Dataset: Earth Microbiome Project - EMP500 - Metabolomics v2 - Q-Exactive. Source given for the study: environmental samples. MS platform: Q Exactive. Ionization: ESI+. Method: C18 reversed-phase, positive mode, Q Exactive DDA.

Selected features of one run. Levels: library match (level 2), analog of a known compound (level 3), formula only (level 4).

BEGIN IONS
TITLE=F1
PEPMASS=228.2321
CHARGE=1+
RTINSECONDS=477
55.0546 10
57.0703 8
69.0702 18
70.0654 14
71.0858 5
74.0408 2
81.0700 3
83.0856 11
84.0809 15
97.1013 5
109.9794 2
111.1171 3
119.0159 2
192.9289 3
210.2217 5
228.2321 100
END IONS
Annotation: C14H30NO+; most likely C14H29NO as [M+H]+. No structure assigned.
Assigned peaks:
m/z 228.2321 C14H30NO+ precursor
m/z 210.2217 C14H28N+ (loss of H2O)
m/z 111.1171 C8H15+
m/z 97.1013 C7H13+
m/z 84.0809 C5H10N+
m/z 83.0856 C6H11+
m/z 81.0700 C6H9+
m/z 71.0858 C5H11+
m/z 70.0654 C4H8N+
m/z 69.0702 C5H9+
m/z 57.0703 C4H9+
m/z 55.0546 C4H7+

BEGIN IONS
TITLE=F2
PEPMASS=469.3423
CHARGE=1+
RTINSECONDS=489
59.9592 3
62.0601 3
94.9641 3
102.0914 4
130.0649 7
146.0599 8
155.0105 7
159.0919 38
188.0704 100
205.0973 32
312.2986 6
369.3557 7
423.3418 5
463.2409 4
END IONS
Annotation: C29H45N2O3+; most likely C29H44N2O3 as [M+H]+. No structure assigned. Class: Carboxylic acids and derivatives.
Assigned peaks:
m/z 205.0973 C11H13N2O2+
m/z 188.0704 C11H10NO2+
m/z 159.0919 C10H11N2+
m/z 146.0599 C9H8NO+
m/z 130.0649 C9H8N+
m/z 102.0914 C5H12NO+

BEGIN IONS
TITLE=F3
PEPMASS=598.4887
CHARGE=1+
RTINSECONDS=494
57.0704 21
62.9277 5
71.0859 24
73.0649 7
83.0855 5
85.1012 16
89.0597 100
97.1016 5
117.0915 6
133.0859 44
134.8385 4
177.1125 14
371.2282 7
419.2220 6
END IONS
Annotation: C31H68NO9+; most likely C31H64O9 as [M+NH4]+. No structure assigned.
Assigned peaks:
m/z 371.2282 C16H35O9+
m/z 117.0915 C6H13O2+
m/z 97.1016 C7H13+
m/z 85.1012 C6H13+
m/z 83.0855 C6H11+
m/z 73.0649 C4H9O+
m/z 71.0859 C5H11+
m/z 57.0704 C4H9+
Possible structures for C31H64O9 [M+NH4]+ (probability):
CCCCCCCCCCCCCCCOCCOCCOCCOCCOCCOCCOCCOCCO, p=0.30
not listed, p=0.70

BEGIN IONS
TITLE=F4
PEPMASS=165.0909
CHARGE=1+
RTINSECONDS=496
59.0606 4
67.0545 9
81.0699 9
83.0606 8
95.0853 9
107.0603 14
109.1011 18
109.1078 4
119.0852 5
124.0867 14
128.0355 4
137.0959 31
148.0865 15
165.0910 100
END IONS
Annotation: Composition C10H13O2+; not identified further.
Assigned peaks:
m/z 165.0910 C10H13O2+ precursor
m/z 137.0959 C9H13O+ (loss of CO)
m/z 119.0852 C9H11+ (loss of CH2O2)
m/z 109.1011 C8H13+ (loss of C2O2)
m/z 95.0853 C7H11+ (loss of C3H2O2)
m/z 81.0699 C6H9+ (loss of C4H4O2)
m/z 67.0545 C5H7+ (loss of C5H6O2)
Possible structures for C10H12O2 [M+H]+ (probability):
Duroquinone, CC1=C(C)C(=O)C(C)=C(C)C1=O, p=0.38
CC1=C2CCC(C)C=C2OC1=O, p=0.04
not listed, p=0.58

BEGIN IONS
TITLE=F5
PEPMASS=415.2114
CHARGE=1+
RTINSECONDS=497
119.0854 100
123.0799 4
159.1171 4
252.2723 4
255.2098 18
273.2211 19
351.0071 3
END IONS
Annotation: Composition C24H31O6+; not identified further.
Assigned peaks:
m/z 255.2098 C19H27+
m/z 159.1171 C12H15+
m/z 119.0854 C9H11+

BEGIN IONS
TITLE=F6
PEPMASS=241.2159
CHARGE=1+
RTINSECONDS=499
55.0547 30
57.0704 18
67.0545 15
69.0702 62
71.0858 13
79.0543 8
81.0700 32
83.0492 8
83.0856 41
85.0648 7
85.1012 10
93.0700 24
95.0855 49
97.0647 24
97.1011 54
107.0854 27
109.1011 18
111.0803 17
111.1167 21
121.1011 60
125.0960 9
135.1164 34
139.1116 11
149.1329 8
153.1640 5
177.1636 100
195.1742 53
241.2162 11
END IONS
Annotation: C15H29O2+; most likely C15H28O2 as [M+H]+. No structure assigned.
Assigned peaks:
m/z 241.2162 C15H29O2+ precursor
m/z 195.1742 C13H23O+ (loss of C2H6O)
m/z 177.1636 C13H21+ (loss of C2H8O2)
m/z 153.1640 C11H21+ (loss of C4H8O2)
m/z 139.1116 C9H15O+
m/z 125.0960 C8H13O+
m/z 121.1011 C9H13+
m/z 111.1167 C8H15+
m/z 111.0803 C7H11O+
m/z 109.1011 C8H13+
m/z 107.0854 C8H11+
m/z 97.1011 C7H13+
m/z 97.0647 C6H9O+
m/z 95.0855 C7H11+
m/z 93.0700 C7H9+
m/z 85.1012 C6H13+
m/z 85.0648 C5H9O+
m/z 83.0856 C6H11+
m/z 83.0492 C5H7O+
m/z 81.0700 C6H9+
m/z 79.0543 C6H7+
m/z 71.0858 C5H11+
m/z 69.0702 C5H9+
m/z 67.0545 C5H7+
m/z 57.0704 C4H9+
m/z 55.0547 C4H7+

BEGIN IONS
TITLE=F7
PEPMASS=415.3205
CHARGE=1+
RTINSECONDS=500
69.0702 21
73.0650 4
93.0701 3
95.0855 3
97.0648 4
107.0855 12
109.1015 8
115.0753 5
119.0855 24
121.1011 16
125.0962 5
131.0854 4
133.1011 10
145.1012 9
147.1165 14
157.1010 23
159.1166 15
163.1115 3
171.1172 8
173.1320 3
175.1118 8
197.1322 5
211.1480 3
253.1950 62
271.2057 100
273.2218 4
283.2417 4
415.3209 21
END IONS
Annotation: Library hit: diosgenin; C27H42O3; [M+H]+; CC1CCC2(OC1)OC1CC3C4CC=C5CC(O)CCC5(C)C4CCC3(C)C1C2C.
Assigned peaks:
m/z 415.3209 C27H43O3+ precursor
m/z 283.2417 C21H31+
m/z 271.2057 C19H27O+
m/z 253.1950 C19H25+
m/z 211.1480 C16H19+
m/z 197.1322 C15H17+
m/z 175.1118 C12H15O+
m/z 173.1320 C13H17+
m/z 171.1172 C13H15+
m/z 159.1166 C12H15+
m/z 157.1010 C12H13+
m/z 147.1165 C11H15+
m/z 145.1012 C11H13+
m/z 133.1011 C10H13+
m/z 131.0854 C10H11+
m/z 121.1011 C9H13+
m/z 119.0855 C9H11+
m/z 109.1015 C8H13+
m/z 107.0855 C8H11+
m/z 97.0648 C6H9O+
m/z 69.0702 C5H9+

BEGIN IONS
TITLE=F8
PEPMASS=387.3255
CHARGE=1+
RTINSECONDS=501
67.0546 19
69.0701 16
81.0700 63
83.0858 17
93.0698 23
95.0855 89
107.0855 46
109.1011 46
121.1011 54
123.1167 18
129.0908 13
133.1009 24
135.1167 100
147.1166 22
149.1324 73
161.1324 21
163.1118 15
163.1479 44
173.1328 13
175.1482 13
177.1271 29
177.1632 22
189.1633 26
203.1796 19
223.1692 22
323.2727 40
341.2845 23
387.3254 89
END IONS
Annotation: Level 3: related to the [M+H-H2O]+ ion of Lithocholic acid, CC(CCC(=O)O)C1CCC2C3CCC4CC(O)CCC4(C)C3CCC12C, with +C2H4 (+28.0313 Da). Ion formula C26H43O2+. Treat the relationship as a lead only.
Assigned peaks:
m/z 387.3254 C26H43O2+ precursor
m/z 323.2727 C24H35+ (loss of C2H8O2)
m/z 223.1692 C14H23O2+
m/z 203.1796 C15H23+
m/z 189.1633 C14H21+
m/z 177.1632 C13H21+
m/z 177.1271 C12H17O+
m/z 175.1482 C13H19+
m/z 173.1328 C13H17+
m/z 163.1479 C12H19+
m/z 163.1118 C11H15O+
m/z 161.1324 C12H17+
m/z 149.1324 C11H17+
m/z 147.1166 C11H15+
m/z 135.1167 C10H15+
m/z 133.1009 C10H13+
m/z 129.0908 C7H13O2+
m/z 123.1167 C9H15+
m/z 121.1011 C9H13+
m/z 109.1011 C8H13+
m/z 107.0855 C8H11+
m/z 95.0855 C7H11+
m/z 93.0698 C7H9+
m/z 83.0858 C6H11+
m/z 81.0700 C6H9+
m/z 69.0701 C5H9+
m/z 67.0546 C5H7+

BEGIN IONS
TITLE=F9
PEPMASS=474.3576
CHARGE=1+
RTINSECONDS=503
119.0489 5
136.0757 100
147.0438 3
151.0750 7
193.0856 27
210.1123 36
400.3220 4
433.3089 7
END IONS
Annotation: Composition C29H48NO4+; not identified further. Class: Carboxylic acids and derivatives.
Assigned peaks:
m/z 400.3220 C26H42NO2+ (loss of C3H6O2)
m/z 210.1123 C11H16NO3+
m/z 193.0856 C11H13O3+
m/z 151.0750 C9H11O2+
m/z 136.0757 C8H10NO+
m/z 119.0489 C8H7O+

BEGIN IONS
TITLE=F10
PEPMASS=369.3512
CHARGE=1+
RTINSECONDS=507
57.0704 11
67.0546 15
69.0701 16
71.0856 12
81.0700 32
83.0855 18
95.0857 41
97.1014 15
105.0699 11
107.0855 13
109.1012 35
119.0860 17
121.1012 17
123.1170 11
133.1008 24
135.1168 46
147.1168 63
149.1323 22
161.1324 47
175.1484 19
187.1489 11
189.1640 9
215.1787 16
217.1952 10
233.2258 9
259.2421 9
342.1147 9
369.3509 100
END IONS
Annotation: Composition C27H45+; not identified further. Class: Steroids and steroid derivatives.
Assigned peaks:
m/z 369.3509 C27H45+ precursor
m/z 259.2421 C19H31+
m/z 233.2258 C17H29+
m/z 217.1952 C16H25+
m/z 215.1787 C16H23+
m/z 189.1640 C14H21+
m/z 187.1489 C14H19+
m/z 175.1484 C13H19+
m/z 161.1324 C12H17+
m/z 149.1323 C11H17+
m/z 147.1168 C11H15+
m/z 135.1168 C10H15+
m/z 133.1008 C10H13+
m/z 123.1170 C9H15+
m/z 121.1012 C9H13+
m/z 119.0860 C9H11+
m/z 109.1012 C8H13+
m/z 107.0855 C8H11+
m/z 105.0699 C8H9+
m/z 97.1014 C7H13+
m/z 95.0857 C7H11+
m/z 83.0855 C6H11+
m/z 81.0700 C6H9+
m/z 71.0856 C5H11+
m/z 69.0701 C5H9+
m/z 67.0546 C5H7+
m/z 57.0704 C4H9+

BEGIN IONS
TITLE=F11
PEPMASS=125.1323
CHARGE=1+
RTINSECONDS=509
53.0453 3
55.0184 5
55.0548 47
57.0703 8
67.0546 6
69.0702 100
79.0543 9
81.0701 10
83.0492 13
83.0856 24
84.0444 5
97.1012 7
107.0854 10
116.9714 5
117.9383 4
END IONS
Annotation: Composition C9H17+; not identified further.
Assigned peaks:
m/z 97.1012 C7H13+ (loss of C2H4)
m/z 83.0856 C6H11+ (loss of C3H6)
m/z 81.0701 C6H9+ (loss of C3H8)
m/z 69.0702 C5H9+ (loss of C4H8)
m/z 67.0546 C5H7+ (loss of C4H10)
m/z 57.0703 C4H9+ (loss of C5H8)
m/z 55.0548 C4H7+ (loss of C5H10)

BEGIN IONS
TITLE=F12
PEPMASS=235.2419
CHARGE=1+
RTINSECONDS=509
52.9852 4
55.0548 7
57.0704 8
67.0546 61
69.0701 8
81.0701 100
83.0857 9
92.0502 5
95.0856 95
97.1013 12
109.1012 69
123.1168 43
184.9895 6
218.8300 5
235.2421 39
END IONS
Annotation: Composition C17H31+; not identified further.
Assigned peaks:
m/z 235.2421 C17H31+ precursor
m/z 123.1168 C9H15+
m/z 109.1012 C8H13+
m/z 97.1013 C7H13+
m/z 95.0856 C7H11+
m/z 83.0857 C6H11+
m/z 81.0701 C6H9+
m/z 69.0701 C5H9+
m/z 67.0546 C5H7+
m/z 57.0704 C4H9+
m/z 55.0548 C4H7+
Possible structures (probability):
heptadeca-8,10-dien-7-ol, CCCCCCC=CC=CC(O)CCCCCC as [M+H-H2O]+, p=0.07
heptadeca-9,11-dien-8-ol, CCCCCC=CC=CC(O)CCCCCCC as [M+H-H2O]+, p=0.07
heptadeca-7,9-dien-6-ol, CCCCCCCC=CC=CC(O)CCCCC as [M+H-H2O]+, p=0.07
3Z,6Z,9Z-Heptadecatriene, CCC=CCC=CCC=CCCCCCCC as [M+H]+, p=0.07
not listed, p=0.72

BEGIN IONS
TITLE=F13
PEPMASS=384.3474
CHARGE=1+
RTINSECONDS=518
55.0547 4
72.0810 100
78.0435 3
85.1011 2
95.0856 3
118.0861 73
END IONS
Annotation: Composition C23H46NO3+; not identified further. Class: Carboxylic acids and derivatives.
Assigned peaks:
m/z 118.0861 C5H12NO2+
m/z 72.0810 C4H10N+
m/z 55.0547 C4H7+
Possible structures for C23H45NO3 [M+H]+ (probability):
2-(octadecanoylamino)pentanoic acid, CCCCCCCCCCCCCCCCCC(=O)NC(CCC)C(=O)O, p=0.07
N-Stearoyl valine, CCCCCCCCCCCCCCCCCC(=O)NC(C(=O)O)C(C)C, p=0.04
not listed, p=0.89

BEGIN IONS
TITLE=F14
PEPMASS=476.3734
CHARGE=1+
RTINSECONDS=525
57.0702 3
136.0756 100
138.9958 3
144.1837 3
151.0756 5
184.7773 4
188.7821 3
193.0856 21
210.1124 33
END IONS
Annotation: Composition C29H50NO4+; not identified further. Class: Carboxylic acids and derivatives.
Assigned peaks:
m/z 210.1124 C11H16NO3+
m/z 193.0856 C11H13O3+
m/z 151.0756 C9H11O2+
m/z 136.0756 C8H10NO+

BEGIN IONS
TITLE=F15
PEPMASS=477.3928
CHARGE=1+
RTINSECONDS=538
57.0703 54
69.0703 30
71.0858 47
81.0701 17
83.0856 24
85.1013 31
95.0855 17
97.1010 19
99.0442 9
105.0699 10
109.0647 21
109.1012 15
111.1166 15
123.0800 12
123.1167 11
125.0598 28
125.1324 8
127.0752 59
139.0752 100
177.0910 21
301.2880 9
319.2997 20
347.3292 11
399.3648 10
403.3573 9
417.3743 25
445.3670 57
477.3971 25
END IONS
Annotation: Composition C30H53O4+; not identified further.
Assigned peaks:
m/z 477.3971 C30H53O4+ precursor
m/z 445.3670 C29H49O3+ (loss of CH4O)
m/z 403.3573 C27H47O2+ (loss of C3H6O2)
m/z 319.2997 C22H39O+
m/z 301.2880 C22H37+
m/z 177.0910 C11H13O2+
m/z 139.0752 C8H11O2+
m/z 127.0752 C7H11O2+
m/z 125.1324 C9H17+
m/z 125.0598 C7H9O2+
m/z 123.1167 C9H15+
m/z 123.0800 C8H11O+
m/z 111.1166 C8H15+
m/z 109.1012 C8H13+
m/z 109.0647 C7H9O+
m/z 105.0699 C8H9+
m/z 99.0442 C5H7O2+
m/z 97.1010 C7H13+
m/z 95.0855 C7H11+
m/z 85.1013 C6H13+
m/z 83.0856 C6H11+
m/z 81.0701 C6H9+
m/z 71.0858 C5H11+
m/z 69.0703 C5H9+
m/z 57.0703 C4H9+

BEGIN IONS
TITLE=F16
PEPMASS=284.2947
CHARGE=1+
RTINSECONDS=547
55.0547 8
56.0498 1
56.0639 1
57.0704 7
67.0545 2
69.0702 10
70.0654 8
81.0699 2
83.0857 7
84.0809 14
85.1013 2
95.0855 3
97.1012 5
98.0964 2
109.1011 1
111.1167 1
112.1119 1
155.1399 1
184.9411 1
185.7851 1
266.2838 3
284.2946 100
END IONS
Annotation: C18H38NO+; most likely C18H37NO as [M+H]+. No structure assigned.
Assigned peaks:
m/z 284.2946 C18H38NO+ precursor
m/z 266.2838 C18H36N+ (loss of H2O)
m/z 112.1119 C7H14N+
m/z 111.1167 C8H15+
m/z 109.1011 C8H13+
m/z 98.0964 C6H12N+
m/z 97.1012 C7H13+
m/z 95.0855 C7H11+
m/z 85.1013 C6H13+
m/z 84.0809 C5H10N+
m/z 83.0857 C6H11+
m/z 81.0699 C6H9+
m/z 70.0654 C4H8N+
m/z 69.0702 C5H9+
m/z 67.0545 C5H7+
m/z 57.0704 C4H9+
m/z 56.0498 C3H6N+
m/z 55.0547 C4H7+
Possible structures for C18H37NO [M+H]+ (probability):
N-octadecylidenehydroxylamine, CCCCCCCCCCCCCCCCCC=NO, p=0.18
not listed, p=0.82

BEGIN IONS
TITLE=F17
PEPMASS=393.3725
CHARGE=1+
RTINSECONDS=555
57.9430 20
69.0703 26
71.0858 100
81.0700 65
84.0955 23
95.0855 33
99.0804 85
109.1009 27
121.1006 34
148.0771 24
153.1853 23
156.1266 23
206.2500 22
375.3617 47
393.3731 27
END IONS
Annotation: Composition C26H49O2+; not identified further.
Assigned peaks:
m/z 393.3731 C26H49O2+ precursor
m/z 375.3617 C26H47O+ (loss of H2O)
m/z 121.1006 C9H13+
m/z 109.1009 C8H13+
m/z 99.0804 C6H11O+
m/z 95.0855 C7H11+
m/z 81.0700 C6H9+
m/z 71.0858 C5H11+
m/z 69.0703 C5H9+

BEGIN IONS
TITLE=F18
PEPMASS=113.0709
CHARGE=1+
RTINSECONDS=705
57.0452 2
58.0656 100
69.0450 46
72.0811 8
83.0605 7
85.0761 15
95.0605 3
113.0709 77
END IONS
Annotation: Composition C5H9N2O+; not identified further.
Assigned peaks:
m/z 113.0709 C5H9N2O+ precursor
m/z 85.0761 C4H9N2+ (loss of CO)
m/z 83.0605 C4H7N2+ (loss of CH2O)
m/z 69.0450 C3H5N2+ (loss of C2H4O)
m/z 58.0656 C3H8N+ (loss of C2HNO)
